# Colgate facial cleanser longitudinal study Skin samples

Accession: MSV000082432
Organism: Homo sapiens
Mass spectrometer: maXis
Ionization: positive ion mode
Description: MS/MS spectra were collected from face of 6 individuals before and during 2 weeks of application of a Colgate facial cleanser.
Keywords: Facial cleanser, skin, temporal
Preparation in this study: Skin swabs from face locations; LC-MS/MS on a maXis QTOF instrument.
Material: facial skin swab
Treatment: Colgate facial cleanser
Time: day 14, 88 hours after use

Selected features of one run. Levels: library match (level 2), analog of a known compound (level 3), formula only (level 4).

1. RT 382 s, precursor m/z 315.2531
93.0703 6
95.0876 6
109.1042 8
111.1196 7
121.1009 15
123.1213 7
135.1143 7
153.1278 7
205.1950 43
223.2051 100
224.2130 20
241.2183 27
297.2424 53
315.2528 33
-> Ion C18H35O4+, likely [M+H]+ of C18H34O4; structure open. Class: Glycerolipids.
Annotated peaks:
- 93.0703 = C7H9+
- 121.1009 = C9H13+
- 153.1278 = C10H17O+
- 205.1950 = C15H25+
- 223.2051 = C15H27O+
- 297.2424 = C18H33O3+
- 315.2528 = C18H35O4+ precursor

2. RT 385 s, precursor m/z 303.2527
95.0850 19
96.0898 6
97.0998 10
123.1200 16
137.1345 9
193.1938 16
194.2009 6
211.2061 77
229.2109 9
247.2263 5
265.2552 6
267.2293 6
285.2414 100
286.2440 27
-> [M+H]+ of C17H34O4. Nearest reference: MG 14:0; the fit is partial. Compound class: monoacylglycerol.
Annotated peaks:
- 95.0850 = C7H11+
- 97.0998 = C7H13+
- 193.1938 = C14H25+
- 211.2061 = C14H27O+
- 247.2263 = C14H31O3+
- 285.2414 = C17H33O3+

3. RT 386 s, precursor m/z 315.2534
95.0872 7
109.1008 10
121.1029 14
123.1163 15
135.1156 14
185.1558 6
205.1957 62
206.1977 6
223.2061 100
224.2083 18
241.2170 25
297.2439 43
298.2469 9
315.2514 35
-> Ion C18H35O4+, likely [M+H]+ of C18H34O4; structure open. Class: Glycerolipids.
Annotated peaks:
- 109.1008 = C8H13+
- 123.1163 = C9H15+
- 135.1156 = C10H15+
- 205.1957 = C15H25+
- 223.2061 = C15H27O+
- 241.2170 = C15H29O2+
- 297.2439 = C18H33O3+
- 315.2514 = C18H35O4+ precursor

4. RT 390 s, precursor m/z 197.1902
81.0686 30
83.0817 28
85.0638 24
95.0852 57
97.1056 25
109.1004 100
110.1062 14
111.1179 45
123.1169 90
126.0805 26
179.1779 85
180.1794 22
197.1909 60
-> The ion is C13H25O+.
Annotated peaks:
- 81.0686 = C6H9+
- 85.0638 = C5H9O+
- 95.0852 = C7H11+
- 109.1004 = C8H13+
- 111.1179 = C8H15+
- 123.1169 = C9H15+
- 179.1779 = C13H23+
- 197.1909 = C13H25O+ precursor

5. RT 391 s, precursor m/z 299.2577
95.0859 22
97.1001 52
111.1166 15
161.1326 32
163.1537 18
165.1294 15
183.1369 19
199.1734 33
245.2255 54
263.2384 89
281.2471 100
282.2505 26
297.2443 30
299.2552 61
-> The ion is C18H35O3+.
Annotated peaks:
- 95.0859 = C7H11+
- 97.1001 = C7H13+
- 111.1166 = C8H15+
- 161.1326 = C12H17+
- 183.1369 = C11H19O2+
- 245.2255 = C18H29+
- 263.2384 = C18H31O+
- 281.2471 = C18H33O2+
- 299.2552 = C18H35O3+ precursor

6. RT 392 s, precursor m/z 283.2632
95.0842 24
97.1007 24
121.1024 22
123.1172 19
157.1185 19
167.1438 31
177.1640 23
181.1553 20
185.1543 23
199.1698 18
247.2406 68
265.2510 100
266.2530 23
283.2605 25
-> The ion is C18H35O2+.
Annotated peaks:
- 95.0842 = C7H11+
- 97.1007 = C7H13+
- 123.1172 = C9H15+
- 167.1438 = C11H19O+
- 185.1543 = C11H21O2+
- 199.1698 = C12H23O2+
- 247.2406 = C18H31+
- 265.2510 = C18H33O+
- 283.2605 = C18H35O2+ precursor

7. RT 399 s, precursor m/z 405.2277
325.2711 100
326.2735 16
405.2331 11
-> Ion C18H38NaO6S+, likely [M+Na]+ of C18H38O6S; structure open. Class: Organic sulfuric acids and derivatives.
Annotated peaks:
- 325.2711 = C18H38NaO3+
Candidates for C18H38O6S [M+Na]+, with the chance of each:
- 2-(2-tetradecoxyethoxy)ethyl hydrogen sulfate, CCCCCCCCCCCCCCOCCOCCOS(=O)(=O)O, p=0.43
- not listed, p=0.57

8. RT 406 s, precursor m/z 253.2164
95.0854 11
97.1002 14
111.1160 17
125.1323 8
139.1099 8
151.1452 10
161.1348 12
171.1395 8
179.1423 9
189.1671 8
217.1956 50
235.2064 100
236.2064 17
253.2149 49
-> The ion is C16H29O2+.
Annotated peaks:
- 95.0854 = C7H11+
- 97.1002 = C7H13+
- 111.1160 = C8H15+
- 125.1323 = C9H17+
- 179.1423 = C12H19O+
- 217.1956 = C16H25+
- 235.2064 = C16H27O+
- 253.2149 = C16H29O2+ precursor

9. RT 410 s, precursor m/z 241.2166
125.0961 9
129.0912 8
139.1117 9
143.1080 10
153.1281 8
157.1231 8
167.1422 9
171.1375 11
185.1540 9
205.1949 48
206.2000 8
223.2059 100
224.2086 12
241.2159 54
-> Ion C15H29O2+, likely [M+H]+ of C15H28O2; structure open.
Annotated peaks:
- 125.0961 = C8H13O+
- 129.0912 = C7H13O2+
- 139.1117 = C9H15O+
- 153.1281 = C10H17O+
- 157.1231 = C9H17O2+
- 167.1422 = C11H19O+
- 171.1375 = C10H19O2+
- 185.1540 = C11H21O2+
- 205.1949 = C15H25+
- 223.2059 = C15H27O+
- 241.2159 = C15H29O2+ precursor

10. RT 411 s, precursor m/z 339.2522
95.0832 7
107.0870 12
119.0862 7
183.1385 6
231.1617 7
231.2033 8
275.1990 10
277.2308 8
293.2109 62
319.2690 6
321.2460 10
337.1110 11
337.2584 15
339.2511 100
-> The ion is C20H35O4+.
Annotated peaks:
- 119.0862 = C9H11+
- 183.1385 = C11H19O2+
- 275.1990 = C18H27O2+
- 293.2109 = C18H29O3+
- 339.2511 = C20H35O4+ precursor

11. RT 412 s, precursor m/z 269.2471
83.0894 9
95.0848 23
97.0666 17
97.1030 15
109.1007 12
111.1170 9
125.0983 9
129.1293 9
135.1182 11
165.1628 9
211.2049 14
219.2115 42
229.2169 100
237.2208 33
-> The ion is C17H33O2+.
Annotated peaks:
- 95.0848 = C7H11+
- 109.1007 = C8H13+
- 111.1170 = C8H15+
- 165.1628 = C12H21+
- 211.2049 = C14H27O+
- 219.2115 = C16H27+
- 229.2169 = C14H29O2+
- 237.2208 = C16H29O+

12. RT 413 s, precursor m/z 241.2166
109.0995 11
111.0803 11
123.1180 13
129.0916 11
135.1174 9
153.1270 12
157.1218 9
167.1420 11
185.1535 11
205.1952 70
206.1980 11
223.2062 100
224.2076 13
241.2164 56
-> Ion C15H29O2+, likely [M+H]+ of C15H28O2; structure open.
Annotated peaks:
- 111.0803 = C7H11O+
- 129.0916 = C7H13O2+
- 153.1270 = C10H17O+
- 157.1218 = C9H17O2+
- 167.1420 = C11H19O+
- 185.1535 = C11H21O2+
- 205.1952 = C15H25+
- 223.2062 = C15H27O+
- 241.2164 = C15H29O2+ precursor

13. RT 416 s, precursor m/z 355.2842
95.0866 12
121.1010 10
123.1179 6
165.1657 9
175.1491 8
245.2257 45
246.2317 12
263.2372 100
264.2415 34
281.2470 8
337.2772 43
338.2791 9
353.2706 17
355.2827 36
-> Ion C21H39O4+, likely [M+H]+ of C21H38O4; structure open. Class: Fatty Acyls.
Annotated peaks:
- 95.0866 = C7H11+
- 121.1010 = C9H13+
- 123.1179 = C9H15+
- 175.1491 = C13H19+
- 245.2257 = C18H29+
- 263.2372 = C18H31O+
- 281.2470 = C18H33O2+
- 355.2827 = C21H39O4+ precursor

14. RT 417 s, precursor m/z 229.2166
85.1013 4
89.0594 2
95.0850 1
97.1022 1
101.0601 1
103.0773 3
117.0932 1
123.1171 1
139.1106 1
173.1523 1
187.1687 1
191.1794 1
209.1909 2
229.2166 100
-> The ion is C14H29O2+. Class: Fatty Acyls.
Annotated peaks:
- 85.1013 = C6H13+
- 95.0850 = C7H11+
- 97.1022 = C7H13+
- 101.0601 = C5H9O2+
- 123.1171 = C9H15+
- 173.1523 = C10H21O2+
- 187.1687 = C11H23O2+
- 229.2166 = C14H29O2+ precursor

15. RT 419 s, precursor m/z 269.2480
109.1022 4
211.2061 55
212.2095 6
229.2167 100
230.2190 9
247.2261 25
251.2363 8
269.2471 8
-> The ion is C17H33O2+. Class: Fatty Acyls.
Annotated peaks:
- 109.1022 = C8H13+
- 211.2061 = C14H27O+
- 229.2167 = C14H29O2+
- 251.2363 = C17H31O+
- 269.2471 = C17H33O2+ precursor

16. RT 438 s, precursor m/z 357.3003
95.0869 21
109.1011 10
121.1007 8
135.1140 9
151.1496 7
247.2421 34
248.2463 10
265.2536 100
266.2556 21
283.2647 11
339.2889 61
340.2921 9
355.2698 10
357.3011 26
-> Ion C21H41O4+, likely [M+H]+ of C21H40O4; structure open. Class: Glycerolipids.
Annotated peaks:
- 109.1011 = C8H13+
- 121.1007 = C9H13+
- 247.2421 = C18H31+
- 265.2536 = C18H33O+
- 283.2647 = C18H35O2+
- 339.2889 = C21H39O3+
- 357.3011 = C21H41O4+ precursor

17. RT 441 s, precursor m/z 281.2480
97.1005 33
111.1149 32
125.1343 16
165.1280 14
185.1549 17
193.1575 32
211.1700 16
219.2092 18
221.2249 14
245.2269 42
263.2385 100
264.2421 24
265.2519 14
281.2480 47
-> Ion C18H33O2+, likely [M+H]+ of C18H32O2; structure open.
Annotated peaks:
- 97.1005 = C7H13+
- 165.1280 = C11H17O+
- 193.1575 = C13H21O+
- 211.1700 = C13H23O2+
- 219.2092 = C16H27+
- 221.2249 = C16H29+
- 245.2269 = C18H29+
- 263.2385 = C18H31O+
- 281.2480 = C18H33O2+ precursor

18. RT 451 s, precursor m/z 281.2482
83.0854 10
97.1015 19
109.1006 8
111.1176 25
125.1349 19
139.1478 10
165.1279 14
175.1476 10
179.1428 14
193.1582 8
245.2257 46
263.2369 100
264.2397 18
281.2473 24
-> Ion C18H33O2+, likely [M+H]+ of C18H32O2; structure open.
Annotated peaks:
- 83.0854 = C6H11+
- 97.1015 = C7H13+
- 109.1006 = C8H13+
- 111.1176 = C8H15+
- 139.1478 = C10H19+
- 165.1279 = C11H17O+
- 179.1428 = C12H19O+
- 193.1582 = C13H21O+
- 245.2257 = C18H29+
- 263.2369 = C18H31O+
- 281.2473 = C18H33O2+ precursor

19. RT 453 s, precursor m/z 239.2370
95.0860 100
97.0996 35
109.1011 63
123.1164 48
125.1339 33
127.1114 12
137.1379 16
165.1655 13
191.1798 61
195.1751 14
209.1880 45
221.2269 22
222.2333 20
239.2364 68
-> The ion is C16H31O+.
Annotated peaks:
- 95.0860 = C7H11+
- 109.1011 = C8H13+
- 123.1164 = C9H15+
- 127.1114 = C8H15O+
- 191.1798 = C14H23+
- 195.1751 = C13H23O+
- 209.1880 = C14H25O+
- 221.2269 = C16H29+
- 239.2364 = C16H31O+ precursor

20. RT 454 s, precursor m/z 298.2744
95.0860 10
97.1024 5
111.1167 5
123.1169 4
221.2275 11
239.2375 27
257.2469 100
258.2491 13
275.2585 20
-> The ion is C18H36NO2+.
Annotated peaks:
- 95.0860 = C7H11+
- 111.1167 = C8H15+
- 123.1169 = C9H15+
- 221.2275 = C16H29+
- 239.2375 = C16H31O+
- 257.2469 = C16H33O2+

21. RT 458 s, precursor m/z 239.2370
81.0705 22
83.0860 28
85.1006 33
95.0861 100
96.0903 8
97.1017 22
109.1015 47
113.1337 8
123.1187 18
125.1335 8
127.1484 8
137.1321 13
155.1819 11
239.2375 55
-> The ion is C16H31O+. Class: Fatty Acyls. May be an in-source fragment.
Annotated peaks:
- 81.0705 = C6H9+
- 83.0860 = C6H11+
- 85.1006 = C6H13+
- 95.0861 = C7H11+
- 97.1017 = C7H13+
- 109.1015 = C8H13+
- 125.1335 = C9H17+
- 127.1484 = C9H19+
- 137.1321 = C10H17+
- 239.2375 = C16H31O+ precursor

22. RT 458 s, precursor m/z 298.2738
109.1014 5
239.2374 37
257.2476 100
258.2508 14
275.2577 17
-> The ion is C18H36NO2+.
Annotated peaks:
- 109.1014 = C8H13+
- 239.2374 = C16H31O+
- 257.2476 = C16H33O2+

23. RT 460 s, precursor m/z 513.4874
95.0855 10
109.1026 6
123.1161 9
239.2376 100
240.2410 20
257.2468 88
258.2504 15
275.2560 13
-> The ion is C32H65O4+.
Annotated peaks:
- 95.0855 = C7H11+
- 123.1161 = C9H15+
- 239.2376 = C16H31O+
- 257.2468 = C16H33O2+
- 275.2560 = C16H35O3+

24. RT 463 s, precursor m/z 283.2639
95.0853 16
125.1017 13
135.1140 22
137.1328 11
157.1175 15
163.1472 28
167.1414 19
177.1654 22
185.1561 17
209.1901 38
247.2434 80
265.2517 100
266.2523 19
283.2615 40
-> Ion C18H35O2+, likely [M+H]+ of C18H34O2; structure open. Class: Fatty Acyls.
Annotated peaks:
- 95.0853 = C7H11+
- 137.1328 = C10H17+
- 167.1414 = C11H19O+
- 209.1901 = C14H25O+
- 247.2434 = C18H31+
- 265.2517 = C18H33O+
- 283.2615 = C18H35O2+ precursor

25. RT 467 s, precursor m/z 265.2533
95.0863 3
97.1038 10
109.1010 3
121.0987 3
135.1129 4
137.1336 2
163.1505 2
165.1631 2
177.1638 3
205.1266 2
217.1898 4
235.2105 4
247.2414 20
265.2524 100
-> The ion is C18H33O+.
Annotated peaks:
- 95.0863 = C7H11+
- 109.1010 = C8H13+
- 165.1631 = C12H21+
- 177.1638 = C13H21+
- 247.2414 = C18H31+
- 265.2524 = C18H33O+ precursor

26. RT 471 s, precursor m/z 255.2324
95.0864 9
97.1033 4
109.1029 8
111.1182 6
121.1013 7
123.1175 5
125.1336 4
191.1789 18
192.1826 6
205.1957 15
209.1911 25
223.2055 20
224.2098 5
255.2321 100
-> The ion is C16H31O2+. Class: Fatty Acyls.
Annotated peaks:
- 95.0864 = C7H11+
- 121.1013 = C9H13+
- 123.1175 = C9H15+
- 125.1336 = C9H17+
- 191.1789 = C14H23+
- 205.1957 = C15H25+
- 209.1911 = C14H25O+
- 223.2055 = C15H27O+
- 255.2321 = C16H31O2+ precursor

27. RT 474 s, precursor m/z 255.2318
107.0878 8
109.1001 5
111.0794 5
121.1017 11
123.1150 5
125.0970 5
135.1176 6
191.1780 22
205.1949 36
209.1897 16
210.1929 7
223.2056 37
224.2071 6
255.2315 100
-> The ion is C16H31O2+. Class: Fatty Acyls.
Annotated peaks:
- 109.1001 = C8H13+
- 111.0794 = C7H11O+
- 121.1017 = C9H13+
- 125.0970 = C8H13O+
- 135.1176 = C10H15+
- 191.1780 = C14H23+
- 205.1949 = C15H25+
- 209.1897 = C14H25O+
- 223.2056 = C15H27O+
- 255.2315 = C16H31O2+ precursor

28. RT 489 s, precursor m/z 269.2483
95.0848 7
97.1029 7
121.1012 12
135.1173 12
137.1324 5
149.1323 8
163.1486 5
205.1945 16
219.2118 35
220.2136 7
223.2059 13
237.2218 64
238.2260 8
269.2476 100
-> The ion is C17H33O2+. Class: Fatty Acyls. May be an in-source fragment.
Annotated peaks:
- 95.0848 = C7H11+
- 121.1012 = C9H13+
- 135.1173 = C10H15+
- 137.1324 = C10H17+
- 205.1945 = C15H25+
- 219.2118 = C16H27+
- 223.2059 = C15H27O+
- 237.2218 = C16H29O+
- 269.2476 = C17H33O2+ precursor

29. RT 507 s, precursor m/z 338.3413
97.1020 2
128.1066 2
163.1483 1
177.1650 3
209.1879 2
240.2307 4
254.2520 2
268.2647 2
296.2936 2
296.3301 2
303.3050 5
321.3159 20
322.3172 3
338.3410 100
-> The ion is C22H44NO+.
Annotated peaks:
- 97.1020 = C7H13+
- 128.1066 = C7H14NO+
- 163.1483 = C12H19+
- 177.1650 = C13H21+
- 209.1879 = C14H25O+
- 240.2307 = C15H30NO+
- 268.2647 = C17H34NO+
- 296.2936 = C19H38NO+
- 296.3301 = C20H42N+
- 303.3050 = C22H39+
- 321.3159 = C22H41O+
- 338.3410 = C22H44NO+ precursor

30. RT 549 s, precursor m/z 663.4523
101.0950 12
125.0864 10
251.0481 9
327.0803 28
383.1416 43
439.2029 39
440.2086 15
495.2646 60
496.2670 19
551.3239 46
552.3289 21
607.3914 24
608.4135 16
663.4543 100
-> Level 3: C42H63O4P | [M+H]+ | Tris(2,4-di-tert-butylphenyl)phosphate or isomer | CC(C)(C)c1ccc(OP(=O)(Oc2ccc(C(C)(C)C)cc2C(C)(C)C)Oc2ccc(C(C)(C)C)cc2C(C)(C)C)c(C(C)(C)C)c1. Belongs to Organic acids and derivatives > Organic phosphoric acids and derivatives.
Annotated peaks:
- 383.1416 = C22H24O4P+
- 439.2029 = C26H32O4P+
- 495.2646 = C30H40O4P+
- 607.3914 = C38H56O4P+
- 663.4543 = C42H64O4P+ precursor

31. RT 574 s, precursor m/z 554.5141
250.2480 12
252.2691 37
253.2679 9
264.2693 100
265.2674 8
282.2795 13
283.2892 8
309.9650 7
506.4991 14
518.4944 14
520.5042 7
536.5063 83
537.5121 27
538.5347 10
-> Ion C34H68NO4+, likely [M+H]+ of C34H67NO4; structure open. Class: Organooxygen compounds.
Annotated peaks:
- 252.2691 = C17H34N+
- 264.2693 = C18H34N+
- 282.2795 = C18H36NO+
- 518.4944 = C34H64NO2+
- 536.5063 = C34H66NO3+
